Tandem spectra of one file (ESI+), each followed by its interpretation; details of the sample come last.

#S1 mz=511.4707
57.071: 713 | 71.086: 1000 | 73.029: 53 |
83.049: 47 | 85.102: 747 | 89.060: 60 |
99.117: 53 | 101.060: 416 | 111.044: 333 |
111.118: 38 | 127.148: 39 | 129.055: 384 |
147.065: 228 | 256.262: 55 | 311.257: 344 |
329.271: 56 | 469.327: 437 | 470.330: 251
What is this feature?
Composition C32H63O4+; not identified further. Likely class: Fatty Acyls. Observed at 728 s.
Fragment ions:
- 57.071 = C4H9+
- 71.086 = C5H11+
- 73.029 = C3H5O2+
- 83.049 = C5H7O+
- 85.102 = C6H13+
- 99.117 = C7H15+
- 101.060 = C5H9O2+
- 111.044 = C6H7O2+
- 129.055 = C6H9O3+
- 147.065 = C6H11O4+

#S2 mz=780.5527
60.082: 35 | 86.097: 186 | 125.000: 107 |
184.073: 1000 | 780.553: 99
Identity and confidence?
PC 36:5, C44H78NO8P, [M+H]+; phosphatidylcholine by its class-specific fragments. Observed at 730 s.
Fragment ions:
- 86.097 = C5H12N+
- 125.000 = C2H6O4P+
- 184.073 = C5H15NO4P+
- 780.553 = C44H79NO8P+ (precursor)

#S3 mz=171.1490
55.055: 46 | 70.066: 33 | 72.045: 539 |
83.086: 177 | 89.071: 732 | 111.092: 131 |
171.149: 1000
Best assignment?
C9H19N2O+; most likely C9H18N2O as [M+H]+. No structure assigned. Observed at 730 s.
Candidates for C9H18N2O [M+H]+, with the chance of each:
- 3-Cyclohexyl-1,1-dimethylurea, CN(C)C(=O)NC1CCCCC1: 28%
- none of these: 72%
Fragment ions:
- 55.055 = C4H7+
- 70.066 = C4H8N+
- 72.045 = C3H6NO+ (C6H13N lost)
- 83.086 = C6H11+ (C3H8N2O lost)
- 89.071 = C3H9N2O+ (C6H10 lost)
- 111.092 = C6H11N2+ (C3H8O lost)
- 171.149 = C9H19N2O+ (precursor)

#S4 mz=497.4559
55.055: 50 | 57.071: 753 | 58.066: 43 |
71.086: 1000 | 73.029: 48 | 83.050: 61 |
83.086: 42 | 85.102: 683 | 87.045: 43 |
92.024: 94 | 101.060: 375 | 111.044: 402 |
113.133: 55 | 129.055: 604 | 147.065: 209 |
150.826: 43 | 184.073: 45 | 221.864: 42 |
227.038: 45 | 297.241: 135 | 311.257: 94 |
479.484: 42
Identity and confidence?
Composition C31H61O4+; not identified further. Likely class: Fatty Acyls. Observed at 730 s.
Fragment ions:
- 55.055 = C4H7+
- 57.071 = C4H9+
- 71.086 = C5H11+
- 73.029 = C3H5O2+
- 83.050 = C5H7O+
- 83.086 = C6H11+
- 85.102 = C6H13+
- 87.045 = C4H7O2+
- 101.060 = C5H9O2+
- 111.044 = C6H7O2+
- 113.133 = C8H17+
- 129.055 = C6H9O3+
- 147.065 = C6H11O4+

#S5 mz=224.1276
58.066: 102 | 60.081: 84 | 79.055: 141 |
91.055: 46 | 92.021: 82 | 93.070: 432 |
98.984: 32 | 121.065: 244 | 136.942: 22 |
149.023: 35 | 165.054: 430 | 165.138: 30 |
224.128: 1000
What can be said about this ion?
Composition C12H18NO3+; not identified further. Observed at 731 s.
Candidates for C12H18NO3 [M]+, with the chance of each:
- tyrosine betaine, C[N+](C)(C)C(Cc1ccc(O)cc1)C(=O)O: 10%
- C[N+](C)(C)CC(OC(=O)O)c1ccccc1 (in silico): 5%
- none of these: 85%
Fragment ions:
- 58.066 = C3H8N+
- 60.081 = C3H10N+
- 79.055 = C6H7+
- 91.055 = C7H7+
- 93.070 = C7H9+
- 121.065 = C8H9O+
- 165.054 = C9H9O3+ (C3H9N lost)
- 224.128 = C12H18NO3+ (precursor)

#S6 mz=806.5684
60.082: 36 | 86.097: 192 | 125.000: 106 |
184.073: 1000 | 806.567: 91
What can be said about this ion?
phosphatidylcholine; PC 38:6; C46H80NO8P; [M+H]+. Observed at 732 s.
Fragment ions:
- 86.097 = C5H12N+
- 125.000 = C2H6O4P+
- 184.073 = C5H15NO4P+
- 806.567 = C46H81NO8P+ (precursor)

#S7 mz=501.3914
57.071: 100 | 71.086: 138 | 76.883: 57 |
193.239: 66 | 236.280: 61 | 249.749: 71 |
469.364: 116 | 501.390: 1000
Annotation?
Unassigned. Observed at 733 s.

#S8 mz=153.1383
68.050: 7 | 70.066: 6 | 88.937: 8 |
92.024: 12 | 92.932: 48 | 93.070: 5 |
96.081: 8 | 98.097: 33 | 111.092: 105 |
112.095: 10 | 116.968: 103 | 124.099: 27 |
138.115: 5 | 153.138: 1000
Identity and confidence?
Composition C9H17N2+; not identified further. Observed at 734 s.
Fragment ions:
- 68.050 = C4H6N+ (C5H11N lost)
- 70.066 = C4H8N+ (C5H9N lost)
- 93.070 = C7H9+ (C2H8N2 lost)
- 96.081 = C6H10N+ (C3H7N lost)
- 98.097 = C6H12N+ (C3H5N lost)
- 111.092 = C6H11N2+ (C3H6 lost)
- 153.138 = C9H17N2+ (precursor)

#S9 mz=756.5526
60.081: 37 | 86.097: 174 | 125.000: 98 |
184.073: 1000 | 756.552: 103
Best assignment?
Lipid: PC 34:3 (C42H78NO8P, [M+H]+). Observed at 735 s.
Fragment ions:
- 86.097 = C5H12N+
- 125.000 = C2H6O4P+
- 184.073 = C5H15NO4P+
- 756.552 = C42H79NO8P+ (precursor)

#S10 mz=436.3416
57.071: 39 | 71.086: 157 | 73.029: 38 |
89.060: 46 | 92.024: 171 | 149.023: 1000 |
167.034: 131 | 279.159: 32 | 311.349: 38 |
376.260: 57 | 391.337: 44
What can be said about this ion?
C26H46NO4+; most likely C26H42O4 as [M+NH4]+. No structure assigned. Likely class: Benzene and substituted derivatives. Observed at 736 s.
Candidates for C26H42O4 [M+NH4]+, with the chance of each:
- Dinonyl phthalate, CCCCCCCCCOC(=O)c1ccccc1C(=O)OCCCCCCCCC: 11%
- Octyl decyl phthalate, CCCCCCCCCCOC(=O)c1ccccc1C(=O)OCCCCCCCC: 5%
- 1-O-heptyl 2-O-undecyl benzene-1,2-dicarboxylate, CCCCCCCCCCCOC(=O)c1ccccc1C(=O)OCCCCCCC: 4%
- bis(2-ethylheptyl) benzene-1,2-dicarboxylate, CCCCCC(CC)COC(=O)c1ccccc1C(=O)OCC(CC)CCCCC: 3%
- none of these: 77%
Fragment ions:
- 71.086 = C5H11+
- 149.023 = C8H5O3+
- 167.034 = C8H7O4+

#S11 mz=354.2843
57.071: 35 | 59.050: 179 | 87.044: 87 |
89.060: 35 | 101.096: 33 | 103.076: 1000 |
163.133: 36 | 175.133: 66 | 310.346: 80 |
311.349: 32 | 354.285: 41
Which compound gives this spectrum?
C17H40NO6+; most likely C17H36O6 as [M+NH4]+. No structure assigned. Likely class: Organooxygen compounds. Observed at 738 s.
Candidates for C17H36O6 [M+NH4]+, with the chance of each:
- CCCCOCCOCCOCOCCOCCOCCCC: 42%
- none of these: 58%
Fragment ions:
- 59.050 = C3H7O+
- 87.044 = C4H7O2+
- 103.076 = C5H11O2+
- 175.133 = C9H19O3+
- 354.285 = C17H40NO6+ (precursor)

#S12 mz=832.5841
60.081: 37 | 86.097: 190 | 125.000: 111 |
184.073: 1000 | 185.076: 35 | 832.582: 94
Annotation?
Fragments are those of a phosphatidylcholine. Mass fits PC 40:7, C48H82NO8P, as [M+H]+. Observed at 738 s.
Fragment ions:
- 86.097 = C5H12N+
- 125.000 = C2H6O4P+
- 184.073 = C5H15NO4P+
- 832.582 = C48H83NO8P+ (precursor)

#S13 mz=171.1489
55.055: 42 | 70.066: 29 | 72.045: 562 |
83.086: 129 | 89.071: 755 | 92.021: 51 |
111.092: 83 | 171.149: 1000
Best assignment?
C9H19N2O+; most likely C9H18N2O as [M+H]+. No structure assigned. Observed at 739 s.
Candidates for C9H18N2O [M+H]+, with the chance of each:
- 3-Cyclohexyl-1,1-dimethylurea, CN(C)C(=O)NC1CCCCC1: 28%
- none of these: 72%
Fragment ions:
- 55.055 = C4H7+
- 72.045 = C3H6NO+ (C6H13N lost)
- 83.086 = C6H11+ (C3H8N2O lost)
- 89.071 = C3H9N2O+ (C6H10 lost)
- 111.092 = C6H11N2+ (C3H8O lost)
- 171.149 = C9H19N2O+ (precursor)

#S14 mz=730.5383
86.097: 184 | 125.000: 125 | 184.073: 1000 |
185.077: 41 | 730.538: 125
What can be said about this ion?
phosphatidylcholine; PC 32:2; C40H76NO8P; [M+H]+. Observed at 739 s.
Fragment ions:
- 86.097 = C5H12N+
- 125.000 = C2H6O4P+
- 184.073 = C5H15NO4P+
- 730.538 = C40H77NO8P+ (precursor)

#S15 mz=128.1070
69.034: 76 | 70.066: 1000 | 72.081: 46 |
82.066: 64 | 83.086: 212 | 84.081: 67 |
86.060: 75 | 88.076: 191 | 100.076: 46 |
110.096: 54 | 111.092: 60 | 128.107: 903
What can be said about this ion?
Composition C7H14NO+; not identified further. Observed at 739 s.
Fragment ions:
- 69.034 = C4H5O+ (C3H9N lost)
- 70.066 = C4H8N+ (C3H6O lost)
- 72.081 = C4H10N+ (C3H4O lost)
- 82.066 = C5H8N+ (C2H6O lost)
- 83.086 = C6H11+ (CH3NO lost)
- 84.081 = C5H10N+ (C2H4O lost)
- 86.060 = C4H8NO+ (C3H6 lost)
- 88.076 = C4H10NO+ (C3H4 lost)
- 100.076 = C5H10NO+ (C2H4 lost)
- 110.096 = C7H12N+ (H2O lost)
- 128.107 = C7H14NO+ (precursor)

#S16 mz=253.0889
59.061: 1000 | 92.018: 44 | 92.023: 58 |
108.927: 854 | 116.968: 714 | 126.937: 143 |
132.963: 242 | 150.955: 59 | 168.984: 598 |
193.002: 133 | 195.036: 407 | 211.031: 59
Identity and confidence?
Unassigned. Observed at 740 s.

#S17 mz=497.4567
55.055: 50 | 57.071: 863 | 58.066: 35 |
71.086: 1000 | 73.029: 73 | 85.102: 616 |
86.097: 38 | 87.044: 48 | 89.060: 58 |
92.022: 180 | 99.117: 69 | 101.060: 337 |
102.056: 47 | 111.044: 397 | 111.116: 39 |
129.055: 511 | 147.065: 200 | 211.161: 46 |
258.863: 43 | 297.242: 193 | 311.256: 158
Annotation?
Composition C31H61O4+; not identified further. Likely class: Fatty Acyls. Observed at 740 s.
Fragment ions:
- 55.055 = C4H7+
- 57.071 = C4H9+
- 71.086 = C5H11+
- 73.029 = C3H5O2+
- 85.102 = C6H13+
- 87.044 = C4H7O2+
- 99.117 = C7H15+
- 101.060 = C5H9O2+
- 111.044 = C6H7O2+
- 129.055 = C6H9O3+
- 147.065 = C6H11O4+
- 297.242 = C18H33O3+

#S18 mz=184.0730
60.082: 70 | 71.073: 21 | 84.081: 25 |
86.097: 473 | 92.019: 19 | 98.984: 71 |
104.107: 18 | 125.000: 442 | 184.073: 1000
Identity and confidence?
Composition C5H15NO4P+; not identified further. Observed at 741 s.
Fragment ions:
- 60.082 = C3H10N+
- 84.081 = C5H10N+ (H5O4P lost)
- 86.097 = C5H12N+ (H3PO4 lost)
- 98.984 = H4O4P+ (C5H11N lost)
- 125.000 = C2H6O4P+ (C3H9N lost)
- 184.073 = C5H15NO4P+ (precursor)

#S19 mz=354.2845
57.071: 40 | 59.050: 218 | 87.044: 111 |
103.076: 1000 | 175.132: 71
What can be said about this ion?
C17H40NO6+; most likely C17H36O6 as [M+NH4]+. No structure assigned. Likely class: Organooxygen compounds. Observed at 747 s.
Candidates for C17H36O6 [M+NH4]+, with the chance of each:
- CCCCOCCOCCOCOCCOCCOCCCC: 42%
- none of these: 58%
Fragment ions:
- 57.071 = C4H9+
- 59.050 = C3H7O+
- 87.044 = C4H7O2+
- 103.076 = C5H11O2+
- 175.132 = C9H19O3+

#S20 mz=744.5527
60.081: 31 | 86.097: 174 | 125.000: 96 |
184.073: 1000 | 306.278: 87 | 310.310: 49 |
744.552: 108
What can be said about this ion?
Composition C41H79NO8P+; not identified further. Observed at 748 s.
Fragment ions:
- 86.097 = C5H12N+
- 125.000 = C2H6O4P+
- 184.073 = C5H15NO4P+
- 310.310 = C20H40NO+
- 744.552 = C41H79NO8P+ (precursor)

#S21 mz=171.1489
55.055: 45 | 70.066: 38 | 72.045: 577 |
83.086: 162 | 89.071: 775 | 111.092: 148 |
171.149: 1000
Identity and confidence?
C9H19N2O+; most likely C9H18N2O as [M+H]+. No structure assigned. Observed at 748 s.
Candidates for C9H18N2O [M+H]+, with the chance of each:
- 3-Cyclohexyl-1,1-dimethylurea, CN(C)C(=O)NC1CCCCC1: 28%
- none of these: 72%
Fragment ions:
- 55.055 = C4H7+
- 70.066 = C4H8N+
- 72.045 = C3H6NO+ (C6H13N lost)
- 83.086 = C6H11+ (C3H8N2O lost)
- 89.071 = C3H9N2O+ (C6H10 lost)
- 111.092 = C6H11N2+ (C3H8O lost)
- 171.149 = C9H19N2O+ (precursor)

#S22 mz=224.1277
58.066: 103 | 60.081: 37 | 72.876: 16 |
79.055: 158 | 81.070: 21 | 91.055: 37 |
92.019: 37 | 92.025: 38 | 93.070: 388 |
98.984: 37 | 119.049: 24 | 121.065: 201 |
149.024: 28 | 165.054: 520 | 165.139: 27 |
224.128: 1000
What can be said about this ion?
Composition C12H18NO3+; not identified further. Observed at 749 s.
Candidates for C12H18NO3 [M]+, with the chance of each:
- tyrosine betaine, C[N+](C)(C)C(Cc1ccc(O)cc1)C(=O)O: 10%
- C[N+](C)(C)CC(OC(=O)O)c1ccccc1 (in silico): 5%
- none of these: 85%
Fragment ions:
- 58.066 = C3H8N+
- 60.081 = C3H10N+
- 79.055 = C6H7+
- 91.055 = C7H7+
- 93.070 = C7H9+
- 119.049 = C8H7O+
- 121.065 = C8H9O+
- 165.054 = C9H9O3+ (C3H9N lost)
- 224.128 = C12H18NO3+ (precursor)

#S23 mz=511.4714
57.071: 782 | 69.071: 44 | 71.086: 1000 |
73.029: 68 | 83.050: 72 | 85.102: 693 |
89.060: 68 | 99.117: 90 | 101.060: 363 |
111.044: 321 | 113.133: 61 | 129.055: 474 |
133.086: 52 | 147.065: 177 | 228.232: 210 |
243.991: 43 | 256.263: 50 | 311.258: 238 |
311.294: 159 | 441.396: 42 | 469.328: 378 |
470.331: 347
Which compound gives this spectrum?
Composition C32H63O4+; not identified further. Likely class: Fatty Acyls. Observed at 749 s.
Fragment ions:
- 57.071 = C4H9+
- 69.071 = C5H9+
- 71.086 = C5H11+
- 73.029 = C3H5O2+
- 83.050 = C5H7O+
- 85.102 = C6H13+
- 99.117 = C7H15+
- 101.060 = C5H9O2+
- 111.044 = C6H7O2+
- 113.133 = C8H17+
- 129.055 = C6H9O3+
- 147.065 = C6H11O4+
- 311.258 = C19H35O3+
- 441.396 = C27H53O4+ (C5H10 lost)

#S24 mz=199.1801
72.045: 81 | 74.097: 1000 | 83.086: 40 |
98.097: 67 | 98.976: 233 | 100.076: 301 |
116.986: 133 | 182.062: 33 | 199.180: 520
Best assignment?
C11H23N2O+; most likely C11H22N2O as [M+H]+. No structure assigned. Observed at 749 s.
Candidates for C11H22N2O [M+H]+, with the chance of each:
- 3-cyclohexyl-1,1-diethylurea, CCN(CC)C(=O)NC1CCCCC1: 13%
- none of these: 87%
Fragment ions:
- 72.045 = C3H6NO+
- 74.097 = C4H12N+
- 98.097 = C6H12N+
- 100.076 = C5H10NO+ (C6H13N lost)
- 199.180 = C11H23N2O+ (precursor)

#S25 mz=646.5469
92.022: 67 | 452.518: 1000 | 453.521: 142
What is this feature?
Not annotated. Observed at 750 s.

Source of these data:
Sample origin: Homo sapiens
Acquired on: Q-Exactive MS
Study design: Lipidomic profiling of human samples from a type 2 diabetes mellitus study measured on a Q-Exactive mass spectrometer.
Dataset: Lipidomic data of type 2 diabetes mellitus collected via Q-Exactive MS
Keywords: metabolomics
Accession: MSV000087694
